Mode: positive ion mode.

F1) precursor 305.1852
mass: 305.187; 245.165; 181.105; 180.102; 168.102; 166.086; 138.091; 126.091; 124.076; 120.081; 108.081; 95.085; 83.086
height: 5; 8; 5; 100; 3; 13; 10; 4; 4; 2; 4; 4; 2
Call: Composition C17H25N2O3+; not identified further. Confidence 0.98. Retention 3.4 min.
Fragment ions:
  305.187 C17H25N2O3+ precursor
  245.165 C15H21N2O+ (C2H4O2 lost)
  180.102 C10H14NO2+
  166.086 C9H12NO2+
  138.091 C8H12NO+
  124.076 C7H10NO+

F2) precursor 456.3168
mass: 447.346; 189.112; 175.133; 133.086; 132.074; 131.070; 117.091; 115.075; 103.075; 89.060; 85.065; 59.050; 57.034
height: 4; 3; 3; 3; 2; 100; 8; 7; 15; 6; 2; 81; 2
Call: Ion C21H46NO9+, likely [M+NH4]+ of C21H42O9; structure open. Class: Organooxygen compounds. Confidence 0.98. Retention 4.3 min.
Structure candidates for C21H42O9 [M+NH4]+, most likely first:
  CC(O)COC(C)COC(C)COC(C)COC(C)COC(C)COC(C)C(=O)O (in silico): 0.15
  CC(O)COC(C)COC(C)COC(C)COC(C)COC(C)COCCC(=O)O: 0.05
  none of these: 0.80
Fragment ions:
  131.070 C6H11O3+
  117.091 C6H13O2+
  115.075 C6H11O2+
  103.075 C5H11O2+
  89.060 C4H9O2+
  59.050 C3H7O+

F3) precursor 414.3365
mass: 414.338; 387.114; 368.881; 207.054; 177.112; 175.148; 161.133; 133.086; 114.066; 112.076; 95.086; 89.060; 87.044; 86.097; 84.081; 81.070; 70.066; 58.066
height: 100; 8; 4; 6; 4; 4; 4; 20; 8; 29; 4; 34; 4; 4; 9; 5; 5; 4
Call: Composition C27H44NO2+; not identified further. Confidence 0.99. Retention 4.8 min.
Fragment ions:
  414.338 C27H44NO2+ precursor
  175.148 C13H19+
  161.133 C12H17+
  112.076 C6H10NO+
  95.086 C7H11+
  87.044 C4H7O2+
  86.097 C5H12N+
  84.081 C5H10N+
  81.070 C6H9+
  70.066 C4H8N+
  58.066 C3H8N+

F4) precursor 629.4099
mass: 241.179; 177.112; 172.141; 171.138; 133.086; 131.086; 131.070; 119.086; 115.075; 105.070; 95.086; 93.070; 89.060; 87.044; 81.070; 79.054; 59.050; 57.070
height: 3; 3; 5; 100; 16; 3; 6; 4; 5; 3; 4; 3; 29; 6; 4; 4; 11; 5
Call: Composition C30H61O13+; not identified further. Class: Fatty Acyls. Confidence 0.95. Retention 5.3 min.
Fragment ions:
  171.138 C10H19O2+
  131.070 C6H11O3+
  119.086 C9H11+
  115.075 C6H11O2+
  95.086 C7H11+
  89.060 C4H9O2+
  87.044 C4H7O2+
  81.070 C6H9+
  59.050 C3H7O+
  57.070 C4H9+

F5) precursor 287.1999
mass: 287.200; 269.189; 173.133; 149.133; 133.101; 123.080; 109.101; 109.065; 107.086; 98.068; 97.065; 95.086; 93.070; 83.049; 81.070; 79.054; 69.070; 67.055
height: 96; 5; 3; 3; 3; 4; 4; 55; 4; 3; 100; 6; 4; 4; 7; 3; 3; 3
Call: 4-Androstene-3,17-dione, C19H26O2, [M+H]+, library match (level 2). SMILES O=C1CCC2C3CCC4=CC(=O)CCC4(C)C3CCC12C. Retention 5.0 min.
Fragment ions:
  287.200 C19H27O2+ precursor
  269.189 C19H25O+ (H2O lost)
  173.133 C13H17+
  123.080 C8H11O+
  109.065 C7H9O+
  107.086 C8H11+
  97.065 C6H9O+
  95.086 C7H11+
  93.070 C7H9+
  83.049 C5H7O+
  81.070 C6H9+
  79.054 C6H7+
  69.070 C5H9+

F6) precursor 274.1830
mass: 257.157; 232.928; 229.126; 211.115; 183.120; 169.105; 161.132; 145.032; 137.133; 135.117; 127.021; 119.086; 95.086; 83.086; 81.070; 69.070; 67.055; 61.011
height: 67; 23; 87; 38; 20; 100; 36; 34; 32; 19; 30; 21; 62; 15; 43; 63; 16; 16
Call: Composition C14H28NO2S+; not identified further. Confidence 0.93. Retention 5.0 min.
Fragment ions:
  257.157 C14H25O2S+ (NH3 lost)
  229.126 C12H21O2S+ (C2H7N lost)
  211.115 C12H19OS+ (C2H9NO lost)
  183.120 C11H19S+ (C3H9NO2 lost)
  169.105 C10H17S+
  161.132 C12H17+
  145.032 C6H9O2S+
  137.133 C10H17+
  135.117 C10H15+
  127.021 C6H7OS+
  119.086 C9H11+
  95.086 C7H11+
  83.086 C6H11+
  81.070 C6H9+
  69.070 C5H9+
  67.055 C5H7+
  61.011 C2H5S+

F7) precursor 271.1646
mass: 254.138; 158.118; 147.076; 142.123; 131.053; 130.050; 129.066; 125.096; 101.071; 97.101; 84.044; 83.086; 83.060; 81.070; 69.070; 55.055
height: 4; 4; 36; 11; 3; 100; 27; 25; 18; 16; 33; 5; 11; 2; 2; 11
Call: Ion C13H23N2O4+, likely [M+H]+ of C13H22N2O4; structure open. Class: Carboxylic acids and derivatives. Confidence 0.92. Retention 3.1 min.
Fragment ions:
  158.118 C8H16NO2+
  147.076 C5H11N2O3+
  142.123 C8H16NO+
  130.050 C5H8NO3+
  129.066 C5H9N2O2+
  125.096 C8H13O+
  101.071 C4H9N2O+
  97.101 C7H13+
  84.044 C4H6NO+
  83.086 C6H11+
  83.060 C4H7N2+
  55.055 C4H7+

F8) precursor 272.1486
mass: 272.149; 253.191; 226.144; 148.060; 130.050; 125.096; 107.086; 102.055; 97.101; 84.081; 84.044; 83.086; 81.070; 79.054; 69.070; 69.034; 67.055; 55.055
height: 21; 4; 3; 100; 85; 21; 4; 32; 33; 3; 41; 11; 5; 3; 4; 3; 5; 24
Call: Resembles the [M+H-H2O]+ spectrum of 3-hydroxylauroyl glutamic acid (CCCCCCCCCC(O)CC(=O)NC(CCC(=O)O)C(=O)O, m/z 328.2118); the precursor differs by -C4H8. That gives C13H22NO5+. Treat the relationship as a lead only. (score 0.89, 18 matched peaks). Retention 3.5 min.
Fragment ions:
  272.149 C13H22NO5+ precursor
  226.144 C12H20NO3+ (CH2O2 lost)
  148.060 C5H10NO4+
  130.050 C5H8NO3+
  125.096 C8H13O+
  107.086 C8H11+
  102.055 C4H8NO2+
  97.101 C7H13+
  84.044 C4H6NO+
  83.086 C6H11+
  81.070 C6H9+
  79.054 C6H7+
  69.070 C5H9+
  67.055 C5H7+
  55.055 C4H7+

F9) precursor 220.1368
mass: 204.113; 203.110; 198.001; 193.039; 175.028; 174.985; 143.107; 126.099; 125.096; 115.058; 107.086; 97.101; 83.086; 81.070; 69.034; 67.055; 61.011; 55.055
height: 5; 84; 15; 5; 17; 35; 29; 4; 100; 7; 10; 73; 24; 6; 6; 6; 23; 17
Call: Composition C10H22NO2S+; not identified further. Class: Lactones. Confidence 0.96. Retention 3.4 min.
Fragment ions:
  203.110 C10H19O2S+ (NH3 lost)
  143.107 C8H15O2+ (C2H7NS lost)
  125.096 C8H13O+ (C2H9NOS lost)
  115.058 C6H11S+
  107.086 C8H11+
  97.101 C7H13+
  83.086 C6H11+
  81.070 C6H9+
  69.034 C4H5O+
  67.055 C5H7+
  61.011 C2H5S+
  55.055 C4H7+

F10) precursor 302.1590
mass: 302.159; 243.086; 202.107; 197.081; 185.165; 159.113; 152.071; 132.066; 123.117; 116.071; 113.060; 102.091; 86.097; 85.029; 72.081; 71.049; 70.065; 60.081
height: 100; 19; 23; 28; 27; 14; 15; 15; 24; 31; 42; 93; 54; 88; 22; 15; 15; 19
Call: Fragments are those of a acylcarnitine. Mass fits CAR 7:2;O2, C14H23NO6, as [M+H]+. Retention 0.6 min.
Fragment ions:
  302.159 C14H24NO6+ precursor
  243.086 C11H15O6+ (C3H9N lost)
  202.107 C9H16NO4+
  197.081 C10H13O4+
  152.071 C8H10NO2+
  132.066 C5H10NO3+
  123.117 C9H15+
  116.071 C5H10NO2+
  113.060 C6H9O2+
  102.091 C5H12NO+
  86.097 C5H12N+
  85.029 C4H5O2+
  72.081 C4H10N+
  71.049 C4H7O+
  70.065 C4H8N+
  60.081 C3H10N+

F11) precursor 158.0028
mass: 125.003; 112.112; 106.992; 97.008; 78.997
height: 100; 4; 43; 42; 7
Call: No confident match or formula. Retention 5.2 min.

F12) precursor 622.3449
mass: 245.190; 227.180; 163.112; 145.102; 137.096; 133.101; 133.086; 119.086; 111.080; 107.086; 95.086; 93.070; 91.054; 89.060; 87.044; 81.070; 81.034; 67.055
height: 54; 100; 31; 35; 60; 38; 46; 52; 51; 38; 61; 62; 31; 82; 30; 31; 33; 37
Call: Ion C29H52NO13+, likely [M+NH4]+ of C29H48O13; structure open. Confidence 0.93. Retention 5.6 min.
Fragment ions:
  245.190 C17H25O+
  227.180 C17H23+
  163.112 C11H15O+
  145.102 C11H13+
  137.096 C9H13O+
  119.086 C9H11+
  111.080 C7H11O+
  107.086 C8H11+
  95.086 C7H11+
  93.070 C7H9+
  91.054 C7H7+
  89.060 C4H9O2+
  87.044 C4H7O2+
  81.070 C6H9+
  81.034 C5H5O+
  67.055 C5H7+

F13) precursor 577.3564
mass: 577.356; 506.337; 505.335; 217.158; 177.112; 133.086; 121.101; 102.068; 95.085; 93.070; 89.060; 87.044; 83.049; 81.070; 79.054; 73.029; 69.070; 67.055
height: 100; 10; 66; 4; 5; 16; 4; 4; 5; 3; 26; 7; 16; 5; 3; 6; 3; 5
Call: Ion C27H54NaO11+, likely [M+Na]+ of C27H54O11; structure open. Another ion of the same compound would help confirm this. Confidence 0.92. Retention 4.9 min.
Fragment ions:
  577.356 C27H54NaO11+ precursor
  217.158 C15H21O+
  177.112 C8H17O4+
  121.101 C9H13+
  95.085 C7H11+
  93.070 C7H9+
  89.060 C4H9O2+
  87.044 C4H7O2+
  83.049 C5H7O+
  81.070 C6H9+
  79.054 C6H7+
  73.029 C3H5O2+
  69.070 C5H9+
  67.055 C5H7+

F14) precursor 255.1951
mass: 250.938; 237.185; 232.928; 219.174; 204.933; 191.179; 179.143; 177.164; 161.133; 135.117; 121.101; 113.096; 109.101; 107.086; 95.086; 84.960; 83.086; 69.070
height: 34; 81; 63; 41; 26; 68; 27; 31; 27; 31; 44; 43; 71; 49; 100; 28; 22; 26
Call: Composition C15H27O3+; not identified further. Confidence 1.00. Retention 5.1 min.
Fragment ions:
  237.185 C15H25O2+ (H2O lost)
  219.174 C15H23O+ (2 H2O lost)
  191.179 C14H23+ (CH2O2 + H2O lost)
  179.143 C12H19O+ (C3H8O2 lost)
  177.164 C13H21+ (C2H6O3 lost)
  161.133 C12H17+ (C3H10O3 lost)
  135.117 C10H15+
  121.101 C9H13+
  113.096 C7H13O+
  109.101 C8H13+
  107.086 C8H11+
  95.086 C7H11+
  83.086 C6H11+
  69.070 C5H9+

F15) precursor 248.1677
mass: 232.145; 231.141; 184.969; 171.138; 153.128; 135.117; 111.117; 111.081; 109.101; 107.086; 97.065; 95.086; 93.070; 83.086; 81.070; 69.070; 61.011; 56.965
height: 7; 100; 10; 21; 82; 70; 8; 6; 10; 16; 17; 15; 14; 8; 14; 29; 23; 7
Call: Composition C12H26NO2S+; not identified further. Confidence 0.98. Retention 4.4 min.
Fragment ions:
  231.141 C12H23O2S+ (NH3 lost)
  171.138 C10H19O2+ (C2H7NS lost)
  153.128 C10H17O+ (C2H9NOS lost)
  135.117 C10H15+
  111.117 C8H15+
  111.081 C7H11O+
  109.101 C8H13+
  107.086 C8H11+
  97.065 C6H9O+
  95.086 C7H11+
  93.070 C7H9+
  83.086 C6H11+
  81.070 C6H9+
  69.070 C5H9+
  61.011 C2H5S+

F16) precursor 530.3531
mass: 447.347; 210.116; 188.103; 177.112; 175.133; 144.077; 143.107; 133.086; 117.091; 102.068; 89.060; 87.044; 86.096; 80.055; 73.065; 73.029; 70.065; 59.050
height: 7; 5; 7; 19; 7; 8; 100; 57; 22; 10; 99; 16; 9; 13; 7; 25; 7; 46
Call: Ion C24H52NO11+, likely [M+NH4]+ of C24H48O11; structure open. Confidence 0.90. Retention 4.5 min.
Structure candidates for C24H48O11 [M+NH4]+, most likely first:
  CCCCCC(=O)OCCOCCOCCOCCOCCOCCOCCOCCOCCO: 0.22
  none of these: 0.78
Fragment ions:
  177.112 C8H17O4+
  175.133 C9H19O3+
  143.107 C8H15O2+
  117.091 C6H13O2+
  89.060 C4H9O2+
  87.044 C4H7O2+
  73.065 C4H9O+
  73.029 C3H5O2+
  59.050 C3H7O+

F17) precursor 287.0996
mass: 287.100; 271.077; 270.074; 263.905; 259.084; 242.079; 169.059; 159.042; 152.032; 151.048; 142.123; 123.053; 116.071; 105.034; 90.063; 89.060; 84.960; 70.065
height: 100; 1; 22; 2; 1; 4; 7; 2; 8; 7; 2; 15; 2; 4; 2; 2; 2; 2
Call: [M+Na]+ of C13H16N2O4: Phenylacetylglutamine, NC(=O)CCC(NC(=O)Cc1ccccc1)C(=O)O. Class: Carboxylic acids and derivatives. Confidence 0.92. Retention 1.4 min.
Structure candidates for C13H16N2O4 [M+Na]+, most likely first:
  Phenylacetylglutamine, NC(=O)CCC(NC(=O)Cc1ccccc1)C(=O)O: 0.92
  none of these: 0.08
Fragment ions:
  287.100 C13H16N2NaO4+ precursor
  270.074 C13H13NNaO4+ (NH3 lost)
  242.079 C12H13NNaO3+ (CH3NO lost)
  169.059 C5H10N2NaO3+
  159.042 C8H8NaO2+
  152.032 C5H7NNaO3+
  151.048 C5H8N2NaO2+
  123.053 C4H8N2NaO+
  116.071 C5H10NO2+
  105.034 C7H5O+
  89.060 C4H9O2+
  70.065 C4H8N+

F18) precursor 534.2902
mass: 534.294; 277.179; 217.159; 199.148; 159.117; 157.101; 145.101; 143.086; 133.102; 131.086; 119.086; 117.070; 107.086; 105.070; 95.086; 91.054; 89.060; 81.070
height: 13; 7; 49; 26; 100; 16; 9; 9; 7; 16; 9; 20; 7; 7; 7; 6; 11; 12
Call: Ion C25H44NO11+, likely [M+NH4]+ of C25H40O11; structure open. Confidence 0.99. Retention 5.2 min.
Fragment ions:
  534.294 C25H44NO11+ precursor
  277.179 C17H25O3+
  217.159 C15H21O+
  199.148 C15H19+
  159.117 C12H15+
  157.101 C12H13+
  145.101 C11H13+
  143.086 C11H11+
  131.086 C10H11+
  119.086 C9H11+
  117.070 C9H9+
  107.086 C8H11+
  105.070 C8H9+
  95.086 C7H11+
  91.054 C7H7+
  89.060 C4H9O2+
  81.070 C6H9+

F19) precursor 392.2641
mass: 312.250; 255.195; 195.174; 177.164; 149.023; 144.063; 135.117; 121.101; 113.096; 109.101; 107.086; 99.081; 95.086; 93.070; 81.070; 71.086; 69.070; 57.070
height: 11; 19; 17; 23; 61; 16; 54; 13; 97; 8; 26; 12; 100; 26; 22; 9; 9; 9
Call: Ion C19H38NO7+, likely [M+NH4]+ of C19H34O7; structure open. Confidence 0.98. Retention 5.1 min.
Fragment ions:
  255.195 C15H27O3+
  195.174 C13H23O+
  177.164 C13H21+
  149.023 C8H5O3+
  135.117 C10H15+
  121.101 C9H13+
  113.096 C7H13O+
  109.101 C8H13+
  107.086 C8H11+
  99.081 C6H11O+
  95.086 C7H11+
  93.070 C7H9+
  81.070 C6H9+
  71.086 C5H11+
  69.070 C5H9+
  57.070 C4H9+

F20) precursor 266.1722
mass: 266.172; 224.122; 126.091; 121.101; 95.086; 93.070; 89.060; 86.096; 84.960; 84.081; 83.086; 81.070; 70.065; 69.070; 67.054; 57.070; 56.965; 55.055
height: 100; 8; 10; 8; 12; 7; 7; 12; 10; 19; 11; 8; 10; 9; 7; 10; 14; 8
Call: Composition C13H25NNaO3+; not identified further. Another ion of the same compound would help confirm this. Confidence 0.91. Retention 4.3 min.
Fragment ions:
  266.172 C13H25NNaO3+ precursor
  126.091 C7H12NO+
  121.101 C9H13+
  95.086 C7H11+
  93.070 C7H9+
  86.096 C5H12N+
  84.081 C5H10N+
  83.086 C6H11+
  81.070 C6H9+
  70.065 C4H8N+
  69.070 C5H9+
  67.054 C5H7+
  57.070 C4H9+
  55.055 C4H7+

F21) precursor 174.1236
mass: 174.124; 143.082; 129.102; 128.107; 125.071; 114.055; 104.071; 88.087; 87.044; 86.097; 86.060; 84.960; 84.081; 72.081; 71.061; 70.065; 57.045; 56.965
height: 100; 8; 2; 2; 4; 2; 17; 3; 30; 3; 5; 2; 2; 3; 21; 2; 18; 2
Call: Ion C7H16N3O2+, likely [M+H]+ of C7H15N3O2; structure open. Class: Carboxylic acids and derivatives. Confidence 0.90. Retention 0.5 min.
Structure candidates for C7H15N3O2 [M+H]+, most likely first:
  CN=C(NC)NCCCC(=O)O (in silico): 0.21
  none of these: 0.79
Fragment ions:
  174.124 C7H16N3O2+ precursor
  143.082 C6H11N2O2+ (CH5N lost)
  129.102 C6H13N2O+ (CH3NO lost)
  125.071 C6H9N2O+ (CH7NO lost)
  114.055 C5H8NO2+ (C2H8N2 lost)
  104.071 C4H10NO2+ (C3H6N2 lost)
  88.087 C3H10N3+ (C4H6O2 lost)
  87.044 C4H7O2+ (C3H9N3 lost)
  86.097 C5H12N+ (C2H4N2O2 lost)
  86.060 C4H8NO+ (C3H8N2O lost)
  84.081 C5H10N+ (C2H6N2O2 lost)
  72.081 C4H10N+
  71.061 C3H7N2+
  70.065 C4H8N+
  57.045 C2H5N2+

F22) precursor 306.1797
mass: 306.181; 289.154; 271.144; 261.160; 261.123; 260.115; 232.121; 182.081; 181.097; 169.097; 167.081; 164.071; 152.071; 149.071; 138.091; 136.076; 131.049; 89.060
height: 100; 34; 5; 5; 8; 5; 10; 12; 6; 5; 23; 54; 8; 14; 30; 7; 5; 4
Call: Best ion formula, uncertain: C16H24N3O3+. Confidence 0.59. Retention 3.0 min.
Fragment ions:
  306.181 C16H24N3O3+ precursor
  289.154 C16H21N2O3+ (NH3 lost)
  271.144 C16H19N2O2+ (H2O + NH3 lost)
  261.160 C15H21N2O2+ (CH3NO lost)
  261.123 C14H17N2O3+ (C2H7N lost)
  260.115 C14H16N2O3+•
  232.121 C13H16N2O2+•
  182.081 C9H12NO3+
  181.097 C9H13N2O2+
  169.097 C8H13N2O2+
  167.081 C8H11N2O2+
  164.071 C9H10NO2+
  152.071 C8H10NO2+
  149.071 C8H9N2O+
  138.091 C8H12NO+
  136.076 C8H10NO+
  131.049 C9H7O+

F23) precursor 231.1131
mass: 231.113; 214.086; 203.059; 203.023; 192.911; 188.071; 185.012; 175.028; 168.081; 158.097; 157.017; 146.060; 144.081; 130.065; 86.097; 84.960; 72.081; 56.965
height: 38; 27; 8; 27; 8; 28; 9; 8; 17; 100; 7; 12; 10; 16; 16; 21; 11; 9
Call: Ion C13H15N2O2+, likely [M+H]+ of C13H14N2O2; structure open. Confidence 0.82. Retention 1.7 min.
Structure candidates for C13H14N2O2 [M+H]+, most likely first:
  Tetrahydroharman-3-carboxylic acid, CC1NC(C(=O)O)Cc2c1[nH]c1ccccc21: 0.43
  none of these: 0.57
Fragment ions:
  231.113 C13H15N2O2+ precursor
  214.086 C13H12NO2+ (NH3 lost)
  188.071 C11H10NO2+ (C2H5N lost)
  168.081 C12H10N+ (CH5NO2 lost)
  158.097 C11H12N+ (C2H3NO2 lost)
  146.060 C9H8NO+ (C4H7NO lost)
  144.081 C10H10N+ (C3H5NO2 lost)
  130.065 C9H8N+
  72.081 C4H10N+

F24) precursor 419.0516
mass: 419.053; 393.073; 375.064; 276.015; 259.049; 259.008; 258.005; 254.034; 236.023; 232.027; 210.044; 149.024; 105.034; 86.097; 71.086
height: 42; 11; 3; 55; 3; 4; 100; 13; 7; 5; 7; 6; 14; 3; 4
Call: Not annotated. Retention 1.3 min.

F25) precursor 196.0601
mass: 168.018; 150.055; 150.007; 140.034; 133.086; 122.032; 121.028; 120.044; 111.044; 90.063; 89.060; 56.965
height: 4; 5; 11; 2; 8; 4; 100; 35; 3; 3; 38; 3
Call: Ion C9H10NO4+, likely [M+H]+ of C9H9NO4; structure open. Class: Benzene and substituted derivatives. Confidence 0.92. Retention 0.6 min.
Structure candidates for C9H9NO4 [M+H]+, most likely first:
  Salicyluric acid, O=C(O)CNC(=O)c1ccccc1O: 0.09
  4-Hydroxyhippuric acid, O=C(O)CNC(=O)c1ccc(O)cc1: 0.05
  m-Hydroxyhippuric acid, O=C(O)CNC(=O)c1cccc(O)c1: 0.04
  none of these: 0.82
Fragment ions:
  150.055 C8H8NO2+ (CH2O2 lost)
  121.028 C7H5O2+ (C2H5NO2 lost)
  120.044 C7H6NO+ (C2H4O3 lost)

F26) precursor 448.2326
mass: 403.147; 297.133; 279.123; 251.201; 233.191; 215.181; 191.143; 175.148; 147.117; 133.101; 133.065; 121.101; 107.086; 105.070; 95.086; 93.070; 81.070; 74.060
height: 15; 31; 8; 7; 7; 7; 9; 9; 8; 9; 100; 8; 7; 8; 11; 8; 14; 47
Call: Composition C24H34NO7+; not identified further. Confidence 0.98. Retention 5.2 min.
Fragment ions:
  297.133 C15H21O6+
  279.123 C15H19O5+
  251.201 C16H27O2+
  233.191 C16H25O+
  191.143 C13H19O+
  175.148 C13H19+
  147.117 C11H15+
  133.065 C9H9O+
  121.101 C9H13+
  107.086 C8H11+
  105.070 C8H9+
  95.086 C7H11+
  93.070 C7H9+
  81.070 C6H9+

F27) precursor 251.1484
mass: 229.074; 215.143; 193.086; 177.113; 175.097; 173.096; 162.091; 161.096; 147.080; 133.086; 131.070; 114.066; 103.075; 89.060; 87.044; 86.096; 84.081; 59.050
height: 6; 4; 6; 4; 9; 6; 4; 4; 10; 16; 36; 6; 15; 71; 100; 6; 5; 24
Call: Ion C11H23O6+, likely [M+H]+ of C11H22O6; structure open. Confidence 0.95. Retention 3.3 min.
Structure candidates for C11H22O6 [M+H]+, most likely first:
  methyl 3-[2-[2-(2-methoxyethoxy)ethoxy]ethoxy]propanoate, COCCOCCOCCOCCC(=O)OC: 0.11
  none of these: 0.89
Fragment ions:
  177.113 C8H17O4+ (C3H6O2 lost)
  175.097 C8H15O4+ (C3H8O2 lost)
  147.080 C10H11O+
  131.070 C6H11O3+
  103.075 C5H11O2+
  89.060 C4H9O2+
  87.044 C4H7O2+
  59.050 C3H7O+

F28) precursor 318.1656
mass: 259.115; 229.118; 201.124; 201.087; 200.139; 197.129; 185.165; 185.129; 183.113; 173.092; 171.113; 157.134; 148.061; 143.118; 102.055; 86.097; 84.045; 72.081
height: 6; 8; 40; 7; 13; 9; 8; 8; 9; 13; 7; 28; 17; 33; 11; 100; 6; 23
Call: Ion C13H24N3O6+, likely [M+H]+ of C13H23N3O6; structure open. Class: Polypeptides. Confidence 0.97. Retention 0.5 min.
Fragment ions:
  229.118 C10H17N2O4+ (C3H7NO2 lost)
  201.124 C9H17N2O3+
  201.087 C8H13N2O4+
  200.139 C9H18N3O2+
  197.129 C10H17N2O2+
  185.165 C10H21N2O+
  185.129 C9H17N2O2+
  183.113 C9H15N2O2+
  173.092 C7H13N2O3+
  171.113 C8H15N2O2+
  157.134 C8H17N2O+
  148.061 C5H10NO4+
  143.118 C7H15N2O+
  102.055 C4H8NO2+
  86.097 C5H12N+
  84.045 C4H6NO+
  72.081 C4H10N+

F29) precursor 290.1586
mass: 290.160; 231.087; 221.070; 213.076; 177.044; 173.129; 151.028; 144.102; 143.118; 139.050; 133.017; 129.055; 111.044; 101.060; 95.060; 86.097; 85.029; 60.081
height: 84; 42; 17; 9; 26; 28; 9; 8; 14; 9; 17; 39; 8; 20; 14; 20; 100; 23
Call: Level 3: CAR 6:1;O2 | C13H23NO6 | [M+H]+. Retention 0.5 min.
Fragment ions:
  290.160 C13H24NO6+ precursor
  231.087 C10H15O6+ (C3H9N lost)
  213.076 C10H13O5+ (C3H11NO lost)
  144.102 C7H14NO2+
  129.055 C6H9O3+
  111.044 C6H7O2+
  101.060 C5H9O2+
  86.097 C5H12N+
  85.029 C4H5O2+
  60.081 C3H10N+

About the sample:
Sample origin: Homo sapiens
Acquired on: Q Exactive
Study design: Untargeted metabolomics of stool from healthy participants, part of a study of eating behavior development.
Run details: extract: ethanol-water (9:1); clinical group: healthy; material: stool; method: C18 RP-UHPLC, Q Exactive, positive mode
Title: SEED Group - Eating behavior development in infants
Tags: Metabolomics
